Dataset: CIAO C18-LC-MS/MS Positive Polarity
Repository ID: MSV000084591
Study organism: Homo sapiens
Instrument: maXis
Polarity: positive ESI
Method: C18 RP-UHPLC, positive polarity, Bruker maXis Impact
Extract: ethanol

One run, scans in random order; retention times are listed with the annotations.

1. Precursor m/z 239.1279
strong (>30%): 123.080 137.097
medium (5-30%): 79.055 [C6H7+] 81.070 [C6H9+] 93.071 95.085 [C7H11+] 97.064 [C6H9O+] 105.069 [C8H9+] 107.083 109.065 [C7H9O+] 109.101 [C8H13+] 111.043 [C6H7O2+] 111.081 [C7H11O+] 119.085 [C9H11+] 120.088 121.100 123.044 124.083 129.069 [C10H9+] 133.100 [C10H13+] 135.079 135.116 136.090 137.059 144.090 145.104 149.097 151.111 [C10H15O+] 158.109 159.117 [C12H15+] 163.076 163.111 [C11H15O+] 173.134 175.112 [C12H15O+] 185.135 193.123 [C12H17O2+]
Which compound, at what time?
Composition C13H19O4+; not identified further. Observed at 11.0 min.
Possible structures for C13H18O4 [M+H]+ (probability): 12% CC12C=CC3(OO1)C(C)(C)CCC(=O)C3(C)O2; 88% none of these

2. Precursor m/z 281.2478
strong (>30%): 69.071 [C5H9+] 81.071 [C6H9+] 83.086 [C6H11+] 93.070 [C7H9+] 95.086 [C7H11+] 97.101 [C7H13+] 105.070 [C8H9+] 107.087 109.101 [C8H13+] 119.086 [C9H11+] 121.100 123.080 133.101 [C10H13+] 137.096 [C9H13O+] 147.117 [C11H15+] 161.131
medium (5-30%): 79.055 [C6H7+] 91.055 [C7H7+] 96.088 97.064 [C6H9O+] 99.081 [C6H11O+] 101.059 [C5H9O2+] 111.118 123.116 [C9H15+] 125.097 [C8H13O+] 135.116 [C10H15+] 137.132 [C10H17+] 149.133 [C11H17+] 159.115 163.147 [C12H19+] 165.128 [C11H17O+] 175.148 189.166 191.105 245.226 [C18H29+] 279.118
Identity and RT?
Composition C18H33O2+; not identified further. Observed at 8.5 min.

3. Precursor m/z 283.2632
strong (>30%): 83.085 [C6H11+] 93.069 [C7H9+] 97.065 [C6H9O+] 107.085 [C8H11+] 109.102 [C8H13+] 121.102 123.080 135.117 [C10H15+] 149.134
medium (5-30%): 69.072 81.070 [C6H9+] 83.050 [C5H7O+] 88.078 91.055 95.086 [C7H11+] 97.099 99.084 102.090 109.063 111.081 [C7H11O+] 113.061 [C6H9O2+] 119.084 [C9H11+] 123.115 125.095 [C8H13O+] 133.100 134.097 137.094 147.116 151.077 159.117 161.097 161.131 163.149 165.092 207.100 281.132
Annotation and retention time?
Composition C18H35O2+; not identified further. Observed at 8.9 min.

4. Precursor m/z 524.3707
strong (>30%): 184.074 [C5H15NO4P+]
medium (5-30%): 86.097 [C5H12N+] 104.107 [C5H14NO+] 124.999 [C2H6O4P+] 181.084 185.077 209.079 524.370 [precursor]
weak (<5%): 97.064 101.059 109.064 113.061 123.043 123.081 137.058 163.072 165.090 179.103 197.078 207.097 223.099 235.130 237.113 258.109 [C8H21NO6P+] 265.103 267.118 277.103 293.136 295.117 295.150 341.306 [C21H41O3+] 506.363
Which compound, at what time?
[M+H]+ of LPC 18:0, C26H54NO7P (rule-based lipid annotation). Observed at 7.7 min.

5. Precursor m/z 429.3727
strong (>30%): 165.091 [C10H13O2+]
medium (5-30%): 109.101 [C8H13+] 123.081 124.087 137.097 [C9H13O+] 149.097 [C10H13O+] 163.112 [C11H15O+] 166.093 177.090 [C11H13O2+] 191.107 [C12H15O2+] 205.122 [C13H17O2+] 219.138 [C14H19O2+] 429.371 [precursor]
weak (<5%): 95.085 109.065 119.086 121.064 121.102 123.042 123.117 133.100 135.080 151.075 [C9H11O2+] 159.116 167.071 175.112 [C12H15O+] 179.105 183.061 189.127 201.127 209.079 215.143 221.116 223.096 233.154 [C15H21O2+] 255.123
Which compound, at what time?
Composition C29H49O2+; not identified further. Observed at 10.5 min.
Possible structures for C29H48O2 [M+H]+ (probability): 26% Cc1c(C)c2c(c(C)c1O)CCC(C)(C=CCC(C)CCCC(C)CCCC(C)C)O2; 74% none of these

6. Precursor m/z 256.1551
strong (>30%): 137.097 [C9H13O+]
medium (5-30%): 95.084 97.064 98.061 99.043 [C5H7O2+] 105.071 107.086 [C8H11+] 109.101 [C8H13+] 111.043 111.082 122.073 [C8H10O+•] 123.081 123.116 124.085 133.102 135.081 [C9H11O+] 139.075 [C8H11O2+] 139.112 [C9H15O+] 145.096 159.117 [C12H15+] 161.096 [C11H13O+] 163.073 179.109
weak (<5%): 126.062 151.108 164.112 177.097
What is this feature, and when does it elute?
Composition C13H22NO4+; not identified further. Observed at 9.1 min.

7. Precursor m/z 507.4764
strong (>30%): 95.086 [C7H11+] 97.065 [C6H9O+] 97.102 [C7H13+] 109.101 [C8H13+] 111.079 111.116 [C8H15+] 121.100 123.041 123.080 123.116 [C9H15+] 124.088 135.117 [C10H15+] 137.096 [C9H13O+] 137.131 151.148 [C11H19+] 489.467 [C33H61O2+] 505.460
medium (5-30%): 83.085 [C6H11+] 107.085 [C8H11+] 113.059 [C6H9O2+] 115.075 [C6H11O2+] 125.132 [C9H17+] 139.076 [C8H11O2+] 139.113 149.133 163.149 [C12H19+] 169.086 [C9H13O3+] 177.165 179.140 181.082 193.085 197.078 209.075 237.114 277.141 490.477
What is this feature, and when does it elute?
Ion C33H63O3+; neutral C33H62O3, RDBE 3; structure open. Observed at 10.4 min.
